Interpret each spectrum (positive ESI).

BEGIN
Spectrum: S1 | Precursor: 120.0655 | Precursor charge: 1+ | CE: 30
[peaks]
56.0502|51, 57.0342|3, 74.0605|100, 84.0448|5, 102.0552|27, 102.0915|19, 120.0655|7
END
Ion C4H10NO3+, likely [M+H]+ of C4H9NO3; structure open. Class: Carboxylic acids and derivatives. tR 1.5 min.
Ranked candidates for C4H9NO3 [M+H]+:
  threonine, CC(O)C(N)C(=O)O: 0.16
  other: 0.84
Peak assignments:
  m/z 56.0502 C3H6N+
  m/z 74.0605 C3H8NO+
  m/z 84.0448 C4H6NO+
  m/z 102.0552 C4H8NO2+
  m/z 120.0655 C4H10NO3+ (precursor)

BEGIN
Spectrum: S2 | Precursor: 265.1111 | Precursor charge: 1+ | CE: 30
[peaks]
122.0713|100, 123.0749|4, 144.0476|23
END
The ion is C12H17N4OS+. tR 1.4 min.
Peak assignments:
  m/z 122.0713 C6H8N3+
  m/z 144.0476 C6H10NOS+

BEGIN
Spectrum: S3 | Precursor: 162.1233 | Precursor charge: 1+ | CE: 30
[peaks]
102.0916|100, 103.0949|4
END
The ion is C6H16N3O2+. tR 1.4 min.
Peak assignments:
  m/z 102.0916 C5H12NO+

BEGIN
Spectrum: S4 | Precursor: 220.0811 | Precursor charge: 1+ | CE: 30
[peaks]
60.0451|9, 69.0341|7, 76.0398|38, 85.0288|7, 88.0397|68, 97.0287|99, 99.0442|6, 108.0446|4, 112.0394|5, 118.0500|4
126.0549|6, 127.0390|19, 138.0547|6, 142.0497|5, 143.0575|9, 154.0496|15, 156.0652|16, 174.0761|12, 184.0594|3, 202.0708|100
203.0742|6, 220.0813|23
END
The ion is C8H14NO6+. tR 1.4 min.
Peak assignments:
  m/z 60.0451 C2H6NO+
  m/z 69.0341 C4H5O+
  m/z 76.0398 C2H6NO2+
  m/z 85.0288 C4H5O2+
  m/z 88.0397 C3H6NO2+
  m/z 97.0287 C5H5O2+
  m/z 99.0442 C5H7O2+
  m/z 108.0446 C6H6NO+
  m/z 112.0394 C5H6NO2+
  m/z 126.0549 C6H8NO2+
  m/z 127.0390 C6H7O3+
  m/z 138.0547 C7H8NO2+
  m/z 142.0497 C6H8NO3+
  m/z 154.0496 C7H8NO3+
  m/z 156.0652 C7H10NO3+
  m/z 174.0761 C7H12NO4+
  m/z 202.0708 C8H12NO5+
  m/z 220.0813 C8H14NO6+ (precursor)

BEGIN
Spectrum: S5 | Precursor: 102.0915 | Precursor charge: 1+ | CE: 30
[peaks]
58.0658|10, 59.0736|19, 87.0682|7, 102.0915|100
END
The ion is C5H12NO+. tR 1.4 min.
Peak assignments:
  m/z 58.0658 C3H8N+
  m/z 102.0915 C5H12NO+ (precursor)

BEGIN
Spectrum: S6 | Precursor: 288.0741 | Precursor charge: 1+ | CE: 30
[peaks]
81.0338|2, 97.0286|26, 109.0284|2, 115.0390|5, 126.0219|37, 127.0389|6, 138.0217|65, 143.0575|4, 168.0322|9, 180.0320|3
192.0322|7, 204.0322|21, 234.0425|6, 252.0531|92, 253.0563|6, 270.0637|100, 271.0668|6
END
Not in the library, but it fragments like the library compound (O=S(=O)(O)CCNCC(O)C(O)C(O)CO) offset by +27.9949 = +CO. Formula C8H17NO8S, [M+H]+. Treat the relationship as a lead only. tR 1.5 min.
Peak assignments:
  m/z 81.0338 C5H5O+
  m/z 97.0286 C5H5O2+
  m/z 109.0284 C6H5O2+
  m/z 126.0219 C2H8NO3S+
  m/z 127.0389 C6H7O3+
  m/z 138.0217 C3H8NO3S+
  m/z 168.0322 C4H10NO4S+
  m/z 180.0320 C5H10NO4S+
  m/z 192.0322 C6H10NO4S+
  m/z 204.0322 C7H10NO4S+
  m/z 234.0425 C8H12NO5S+
  m/z 252.0531 C8H14NO6S+
  m/z 270.0637 C8H16NO7S+

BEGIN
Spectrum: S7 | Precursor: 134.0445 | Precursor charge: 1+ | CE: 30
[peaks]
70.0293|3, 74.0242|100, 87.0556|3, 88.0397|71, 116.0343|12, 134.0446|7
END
The ion is C4H8NO4+. tR 1.4 min.
Peak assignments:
  m/z 74.0242 C2H4NO2+
  m/z 88.0397 C3H6NO2+
  m/z 116.0343 C4H6NO3+
  m/z 134.0446 C4H8NO4+ (precursor)

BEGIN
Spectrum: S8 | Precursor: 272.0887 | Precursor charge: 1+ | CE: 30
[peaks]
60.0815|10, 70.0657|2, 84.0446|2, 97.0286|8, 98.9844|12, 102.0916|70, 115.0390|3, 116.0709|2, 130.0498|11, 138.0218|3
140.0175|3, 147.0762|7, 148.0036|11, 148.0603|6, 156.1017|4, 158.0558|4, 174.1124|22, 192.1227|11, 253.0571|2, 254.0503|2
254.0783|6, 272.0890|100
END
The ion is C8H19NO7P+. tR 1.5 min.
Ranked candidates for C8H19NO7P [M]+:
  C[N+](C)(C)CC(O)C(=O)C(O)COP(=O)(O)O (in silico): 0.21
  other: 0.79
Peak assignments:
  m/z 60.0815 C3H10N+
  m/z 97.0286 C5H5O2+
  m/z 98.9844 H4O4P+
  m/z 102.0916 C5H12NO+
  m/z 115.0390 C5H7O3+
  m/z 130.0498 C5H8NO3+
  m/z 148.0603 C5H10NO4+
  m/z 174.1124 C8H16NO3+
  m/z 192.1227 C8H18NO4+
  m/z 254.0783 C8H17NO6P+
  m/z 272.0890 C8H19NO7P+ (precursor)

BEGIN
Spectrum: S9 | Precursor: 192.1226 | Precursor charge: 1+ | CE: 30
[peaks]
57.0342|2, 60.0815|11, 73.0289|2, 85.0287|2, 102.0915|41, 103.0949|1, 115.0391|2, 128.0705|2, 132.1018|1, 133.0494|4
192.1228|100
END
The ion is C8H18NO4+. tR 1.4 min.
Peak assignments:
  m/z 57.0342 C3H5O+
  m/z 60.0815 C3H10N+
  m/z 73.0289 C3H5O2+
  m/z 102.0915 C5H12NO+
  m/z 115.0391 C5H7O3+
  m/z 128.0705 C6H10NO2+
  m/z 133.0494 C5H9O4+
  m/z 192.1228 C8H18NO4+ (precursor)

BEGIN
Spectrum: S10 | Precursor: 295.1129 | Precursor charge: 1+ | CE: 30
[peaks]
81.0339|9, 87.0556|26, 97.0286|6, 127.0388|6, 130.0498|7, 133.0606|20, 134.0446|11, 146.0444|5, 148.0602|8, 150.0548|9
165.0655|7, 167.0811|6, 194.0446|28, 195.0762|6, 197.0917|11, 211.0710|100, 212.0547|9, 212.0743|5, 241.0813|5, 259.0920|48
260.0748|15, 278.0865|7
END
Ion C10H19N2O8+, likely [M+H]+ of C10H18N2O8; structure open. Class: Carboxylic acids and derivatives. tR 1.5 min.
Ranked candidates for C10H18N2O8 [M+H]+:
  Fructose-asparagine, NC(=O)CC(NCC(=O)C(O)C(O)C(O)CO)C(=O)O: 0.31
  NC(=O)CC(NCC1(O)OCC(O)C(O)C1O)C(=O)O: 0.04
  NC(=O)CC(NC(C=O)C(O)C(O)C(O)CO)C(=O)O (in silico): 0.04
  other: 0.61
Peak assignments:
  m/z 81.0339 C5H5O+
  m/z 87.0556 C3H7N2O+
  m/z 97.0286 C5H5O2+
  m/z 127.0388 C6H7O3+
  m/z 130.0498 C5H8NO3+
  m/z 133.0606 C4H9N2O3+
  m/z 134.0446 C4H8NO4+
  m/z 146.0444 C5H8NO4+
  m/z 148.0602 C5H10NO4+
  m/z 150.0548 C8H8NO2+
  m/z 165.0655 C8H9N2O2+
  m/z 167.0811 C8H11N2O2+
  m/z 194.0446 C9H8NO4+
  m/z 195.0762 C9H11N2O3+
  m/z 197.0917 C9H13N2O3+
  m/z 211.0710 C9H11N2O4+
  m/z 212.0547 C9H10NO5+
  m/z 241.0813 C10H13N2O5+
  m/z 259.0920 C10H15N2O6+
  m/z 278.0865 C10H16NO8+

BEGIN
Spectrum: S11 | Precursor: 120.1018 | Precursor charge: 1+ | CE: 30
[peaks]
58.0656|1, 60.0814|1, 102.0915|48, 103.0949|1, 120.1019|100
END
The ion is C5H14NO2+. tR 1.4 min.
Peak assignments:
  m/z 102.0915 C5H12NO+
  m/z 120.1019 C5H14NO2+ (precursor)

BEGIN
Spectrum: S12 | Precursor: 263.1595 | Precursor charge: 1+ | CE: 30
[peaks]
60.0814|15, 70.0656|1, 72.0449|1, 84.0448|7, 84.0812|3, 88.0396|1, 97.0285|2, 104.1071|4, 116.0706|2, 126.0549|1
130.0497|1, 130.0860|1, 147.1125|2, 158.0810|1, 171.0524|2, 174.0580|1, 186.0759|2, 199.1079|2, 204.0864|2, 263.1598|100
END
Tentative composition C11H23N2O5+. tR 1.4 min.
Peak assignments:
  m/z 60.0814 C3H10N+
  m/z 70.0656 C4H8N+
  m/z 72.0449 C3H6NO+
  m/z 84.0448 C4H6NO+
  m/z 84.0812 C5H10N+
  m/z 88.0396 C3H6NO2+
  m/z 97.0285 C5H5O2+
  m/z 104.1071 C5H14NO+
  m/z 116.0706 C5H10NO2+
  m/z 126.0549 C6H8NO2+
  m/z 130.0497 C5H8NO3+
  m/z 130.0860 C6H12NO2+
  m/z 147.1125 C6H15N2O2+
  m/z 158.0810 C7H12NO3+
  m/z 186.0759 C8H12NO4+
  m/z 199.1079 C9H15N2O3+
  m/z 204.0864 C8H14NO5+
  m/z 263.1598 C11H23N2O5+ (precursor)

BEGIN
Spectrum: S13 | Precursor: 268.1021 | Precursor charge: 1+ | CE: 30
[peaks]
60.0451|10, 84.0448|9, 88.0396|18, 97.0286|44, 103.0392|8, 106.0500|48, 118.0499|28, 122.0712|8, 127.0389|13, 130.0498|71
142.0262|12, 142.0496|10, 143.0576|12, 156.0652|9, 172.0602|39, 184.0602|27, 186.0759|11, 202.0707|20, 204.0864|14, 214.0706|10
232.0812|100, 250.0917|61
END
Ion C9H18NO8+, likely [M+H]+ of C9H17NO8; structure open. tR 1.4 min.
Ranked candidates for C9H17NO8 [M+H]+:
  N-(1-Deoxy-1-fructosyl)serine, O=C(O)C(CO)NCC1(O)OC(CO)C(O)C1O: 0.11
  other: 0.89
Peak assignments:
  m/z 60.0451 C2H6NO+
  m/z 84.0448 C4H6NO+
  m/z 88.0396 C3H6NO2+
  m/z 97.0286 C5H5O2+
  m/z 103.0392 C4H7O3+
  m/z 106.0500 C3H8NO3+
  m/z 118.0499 C4H8NO3+
  m/z 127.0389 C6H7O3+
  m/z 130.0498 C5H8NO3+
  m/z 142.0262 C6H6O4+•
  m/z 142.0496 C6H8NO3+
  m/z 156.0652 C7H10NO3+
  m/z 172.0602 C7H10NO4+
  m/z 184.0602 C8H10NO4+
  m/z 186.0759 C8H12NO4+
  m/z 202.0707 C8H12NO5+
  m/z 204.0864 C8H14NO5+
  m/z 214.0706 C9H12NO5+
  m/z 232.0812 C9H14NO6+
  m/z 250.0917 C9H16NO7+

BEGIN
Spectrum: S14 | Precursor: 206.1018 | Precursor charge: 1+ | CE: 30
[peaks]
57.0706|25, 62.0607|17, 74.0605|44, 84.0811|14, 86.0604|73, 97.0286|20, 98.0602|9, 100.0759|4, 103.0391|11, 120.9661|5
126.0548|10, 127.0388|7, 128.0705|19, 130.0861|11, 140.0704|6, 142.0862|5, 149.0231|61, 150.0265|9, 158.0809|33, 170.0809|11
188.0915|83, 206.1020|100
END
The ion is C8H16NO5+. tR 1.4 min.
Peak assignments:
  m/z 57.0706 C4H9+
  m/z 62.0607 C2H8NO+
  m/z 74.0605 C3H8NO+
  m/z 84.0811 C5H10N+
  m/z 86.0604 C4H8NO+
  m/z 97.0286 C5H5O2+
  m/z 98.0602 C5H8NO+
  m/z 100.0759 C5H10NO+
  m/z 103.0391 C4H7O3+
  m/z 126.0548 C6H8NO2+
  m/z 127.0388 C6H7O3+
  m/z 128.0705 C6H10NO2+
  m/z 130.0861 C6H12NO2+
  m/z 140.0704 C7H10NO2+
  m/z 142.0862 C7H12NO2+
  m/z 158.0809 C7H12NO3+
  m/z 170.0809 C8H12NO3+
  m/z 188.0915 C8H14NO4+
  m/z 206.1020 C8H16NO5+ (precursor)

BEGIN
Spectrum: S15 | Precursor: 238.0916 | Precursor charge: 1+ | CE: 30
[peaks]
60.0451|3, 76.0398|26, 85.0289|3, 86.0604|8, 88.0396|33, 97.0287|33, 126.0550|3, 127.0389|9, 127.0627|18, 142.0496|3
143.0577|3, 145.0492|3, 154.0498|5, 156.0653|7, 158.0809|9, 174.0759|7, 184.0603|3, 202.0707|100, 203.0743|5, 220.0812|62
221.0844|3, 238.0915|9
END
Ion C8H16NO7+, likely [M+H]+ of C8H15NO7; structure open. tR 1.4 min.
Peak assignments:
  m/z 76.0398 C2H6NO2+
  m/z 86.0604 C4H8NO+
  m/z 88.0396 C3H6NO2+
  m/z 97.0287 C5H5O2+
  m/z 127.0389 C6H7O3+
  m/z 154.0498 C7H8NO3+
  m/z 156.0653 C7H10NO3+
  m/z 158.0809 C7H12NO3+
  m/z 174.0759 C7H12NO4+
  m/z 202.0707 C8H12NO5+
  m/z 220.0812 C8H14NO6+
  m/z 238.0915 C8H16NO7+ (precursor)

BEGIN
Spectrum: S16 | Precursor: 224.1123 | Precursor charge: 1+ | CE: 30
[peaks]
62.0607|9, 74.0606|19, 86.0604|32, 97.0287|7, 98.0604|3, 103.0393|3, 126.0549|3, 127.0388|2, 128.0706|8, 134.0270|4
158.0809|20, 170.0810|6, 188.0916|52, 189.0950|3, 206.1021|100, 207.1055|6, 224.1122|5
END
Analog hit: a known compound | CC(NC(C=O)C(O)C(O)C(O)CO)C(O)O | [M+H]+ | delta -30.0106 | -CH2O. Ion C8H18NO6+, neutral C8H17NO6. tR 1.4 min.
Peak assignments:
  m/z 62.0607 C2H8NO+
  m/z 74.0606 C3H8NO+
  m/z 86.0604 C4H8NO+
  m/z 97.0287 C5H5O2+
  m/z 98.0604 C5H8NO+
  m/z 103.0393 C4H7O3+
  m/z 126.0549 C6H8NO2+
  m/z 127.0388 C6H7O3+
  m/z 128.0706 C6H10NO2+
  m/z 158.0809 C7H12NO3+
  m/z 170.0810 C8H12NO3+
  m/z 188.0916 C8H14NO4+
  m/z 206.1021 C8H16NO5+
  m/z 224.1122 C8H18NO6+ (precursor)

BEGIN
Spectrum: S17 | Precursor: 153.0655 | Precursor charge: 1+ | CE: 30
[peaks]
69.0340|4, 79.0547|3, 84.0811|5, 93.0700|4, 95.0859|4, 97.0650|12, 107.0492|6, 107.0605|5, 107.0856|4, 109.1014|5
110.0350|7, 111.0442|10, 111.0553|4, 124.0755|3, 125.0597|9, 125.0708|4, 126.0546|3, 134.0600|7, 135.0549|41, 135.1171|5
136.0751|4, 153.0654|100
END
The ion is C7H9N2O2+. tR 1.4 min.
Peak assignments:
  m/z 69.0340 C4H5O+
  m/z 79.0547 C6H7+
  m/z 97.0650 C6H9O+
  m/z 107.0605 C6H7N2+
  m/z 111.0442 C6H7O2+
  m/z 111.0553 C5H7N2O+
  m/z 125.0708 C6H9N2O+
  m/z 126.0546 C6H8NO2+
  m/z 135.0549 C7H7N2O+
  m/z 153.0654 C7H9N2O2+ (precursor)

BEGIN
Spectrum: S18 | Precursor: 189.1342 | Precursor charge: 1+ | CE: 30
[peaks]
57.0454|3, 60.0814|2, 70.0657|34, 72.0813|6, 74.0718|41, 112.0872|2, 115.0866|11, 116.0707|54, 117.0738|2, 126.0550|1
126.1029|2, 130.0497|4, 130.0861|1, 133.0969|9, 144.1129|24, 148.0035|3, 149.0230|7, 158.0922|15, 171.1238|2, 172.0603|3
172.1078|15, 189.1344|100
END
Ion C7H17N4O2+, likely [M+H]+ of C7H16N4O2; structure open. tR 1.4 min.
Ranked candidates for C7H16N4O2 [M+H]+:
  Targinine, CNC(=N)NCCCC(N)C(=O)O: 0.49
  other: 0.51
Peak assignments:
  m/z 57.0454 C2H5N2+
  m/z 70.0657 C4H8N+
  m/z 72.0813 C4H10N+
  m/z 112.0872 C5H10N3+
  m/z 115.0866 C5H11N2O+
  m/z 116.0707 C5H10NO2+
  m/z 133.0969 C5H13N2O2+
  m/z 144.1129 C6H14N3O+
  m/z 158.0922 C6H12N3O2+
  m/z 171.1238 C7H15N4O+
  m/z 172.1078 C7H14N3O2+
  m/z 189.1344 C7H17N4O2+ (precursor)

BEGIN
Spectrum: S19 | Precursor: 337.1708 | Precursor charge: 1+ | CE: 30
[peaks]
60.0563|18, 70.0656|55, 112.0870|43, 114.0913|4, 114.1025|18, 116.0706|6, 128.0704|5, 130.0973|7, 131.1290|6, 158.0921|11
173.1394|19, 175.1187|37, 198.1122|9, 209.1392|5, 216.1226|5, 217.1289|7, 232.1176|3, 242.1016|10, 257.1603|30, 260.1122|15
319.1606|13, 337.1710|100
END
Ion C12H25N4O7+, likely [M+H]+ of C12H24N4O7; structure open. tR 1.4 min.
Ranked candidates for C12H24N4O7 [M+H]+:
  N2-Fructopyranosylarginine, N=C(N)NCCCC(NCC1(O)OCC(O)C(O)C1O)C(=O)O: 0.22
  NC(N)=NCCCC(NCC(=O)C(O)C(O)C(O)CO)C(=O)O: 0.09
  NC(N)=NCCCC(NC1C(O)OC(CO)C(O)C1O)C(=O)O: 0.05
  other: 0.64
Peak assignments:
  m/z 70.0656 C4H8N+
  m/z 112.0870 C5H10N3+
  m/z 114.1025 C5H12N3+
  m/z 116.0706 C5H10NO2+
  m/z 128.0704 C6H10NO2+
  m/z 130.0973 C5H12N3O+
  m/z 131.1290 C5H15N4+
  m/z 158.0921 C6H12N3O2+
  m/z 173.1394 C7H17N4O+
  m/z 175.1187 C6H15N4O2+
  m/z 198.1122 C10H16NO3+
  m/z 216.1226 C10H18NO4+
  m/z 217.1289 C8H17N4O3+
  m/z 232.1176 C10H18NO5+
  m/z 242.1016 C9H14N4O4+•
  m/z 257.1603 C11H21N4O3+
  m/z 260.1122 C9H16N4O5+•
  m/z 319.1606 C12H23N4O6+
  m/z 337.1710 C12H25N4O7+ (precursor)

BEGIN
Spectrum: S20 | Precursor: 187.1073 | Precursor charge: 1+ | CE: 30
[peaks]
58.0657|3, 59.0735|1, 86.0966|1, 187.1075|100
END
Ion C8H15N2O3+, likely [M+H]+ of C8H14N2O3; structure open. tR 1.5 min.
Peak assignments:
  m/z 58.0657 C3H8N+
  m/z 86.0966 C5H12N+
  m/z 187.1075 C8H15N2O3+ (precursor)

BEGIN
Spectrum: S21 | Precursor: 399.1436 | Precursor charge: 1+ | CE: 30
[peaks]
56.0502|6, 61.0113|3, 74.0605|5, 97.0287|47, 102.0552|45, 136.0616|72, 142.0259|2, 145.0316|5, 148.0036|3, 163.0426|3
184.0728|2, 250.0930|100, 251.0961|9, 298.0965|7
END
S-adenosyl-L-methionine, C15H22N6O5S, [M+H]+, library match (level 2). SMILES C[S+](CCC(N)C(=O)[O-])CC1OC(n2cnc3c(N)ncnc32)C(O)C1O. tR 1.4 min.
Peak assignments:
  m/z 56.0502 C3H6N+
  m/z 61.0113 C2H5S+
  m/z 74.0605 C3H8NO+
  m/z 97.0287 C5H5O2+
  m/z 102.0552 C4H8NO2+
  m/z 145.0316 C6H9O2S+
  m/z 163.0426 C6H11O3S+
  m/z 250.0930 C10H12N5O3+
  m/z 298.0965 C11H16N5O3S+

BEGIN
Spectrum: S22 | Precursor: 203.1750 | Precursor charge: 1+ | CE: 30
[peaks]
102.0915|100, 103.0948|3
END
The ion is C10H23N2O2+. tR 1.4 min.
Peak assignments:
  m/z 102.0915 C5H12NO+

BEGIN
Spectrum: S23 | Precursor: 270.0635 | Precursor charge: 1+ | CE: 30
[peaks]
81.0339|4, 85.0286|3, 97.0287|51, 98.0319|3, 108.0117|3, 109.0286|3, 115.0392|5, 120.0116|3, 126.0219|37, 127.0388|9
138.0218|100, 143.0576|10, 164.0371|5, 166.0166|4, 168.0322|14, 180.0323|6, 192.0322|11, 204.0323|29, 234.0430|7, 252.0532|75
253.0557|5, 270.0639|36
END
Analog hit: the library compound | O=C(O)C(O)C(O)C(O)C(O)CNCCS(=O)(=O)O | [M+H]+ | delta -34.0055 | -H2O2. Likely C8H15NO7S, observed as [M+H]+. The scaffold is a hypothesis. tR 1.5 min.
Peak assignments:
  m/z 81.0339 C5H5O+
  m/z 97.0287 C5H5O2+
  m/z 108.0117 C2H6NO2S+
  m/z 115.0392 C5H7O3+
  m/z 120.0116 C3H6NO2S+
  m/z 126.0219 C2H8NO3S+
  m/z 138.0218 C3H8NO3S+
  m/z 164.0371 C5H10NO3S+
  m/z 168.0322 C4H10NO4S+
  m/z 180.0323 C5H10NO4S+
  m/z 192.0322 C6H10NO4S+
  m/z 204.0323 C7H10NO4S+
  m/z 234.0430 C8H12NO5S+
  m/z 252.0532 C8H14NO6S+
  m/z 270.0639 C8H16NO7S+ (precursor)

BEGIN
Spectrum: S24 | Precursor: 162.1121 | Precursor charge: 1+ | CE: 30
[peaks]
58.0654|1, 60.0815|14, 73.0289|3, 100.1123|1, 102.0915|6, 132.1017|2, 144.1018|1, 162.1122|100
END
The ion is C7H16NO3+. tR 1.4 min.
Peak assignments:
  m/z 58.0654 C3H8N+
  m/z 60.0815 C3H10N+
  m/z 73.0289 C3H5O2+
  m/z 100.1123 C6H14N+
  m/z 102.0915 C5H12NO+
  m/z 132.1017 C6H14NO2+
  m/z 162.1122 C7H16NO3+ (precursor)

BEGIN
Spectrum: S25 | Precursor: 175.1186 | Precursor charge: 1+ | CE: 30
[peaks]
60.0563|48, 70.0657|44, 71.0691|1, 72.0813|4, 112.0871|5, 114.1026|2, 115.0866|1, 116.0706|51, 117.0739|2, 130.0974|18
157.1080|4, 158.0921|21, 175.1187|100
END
Putatively Arginine (C6H14N4O2, [M+H]+): N=C(N)NCCCC(N)C(=O)O A positional isomer or stereoisomer could give the same spectrum. Co-elutes with S19, which gives this ion as a fragment: possibly formed in the source. tR 1.4 min.
Peak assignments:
  m/z 70.0657 C4H8N+
  m/z 72.0813 C4H10N+
  m/z 112.0871 C5H10N3+
  m/z 114.1026 C5H12N3+
  m/z 115.0866 C5H11N2O+
  m/z 116.0706 C5H10NO2+
  m/z 130.0974 C5H12N3O+
  m/z 157.1080 C6H13N4O+
  m/z 158.0921 C6H12N3O2+
  m/z 175.1187 C6H15N4O2+ (precursor)

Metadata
Organism or sample type: Mus musculus
Mass spectrometer: Thermo Q Exactive Orbitrap
Sample: time: day 21 after surgery; material: kidney; treatment: unilateral ischemia-reperfusion (UIR); method: positive mode; strain: C57BL/6
Data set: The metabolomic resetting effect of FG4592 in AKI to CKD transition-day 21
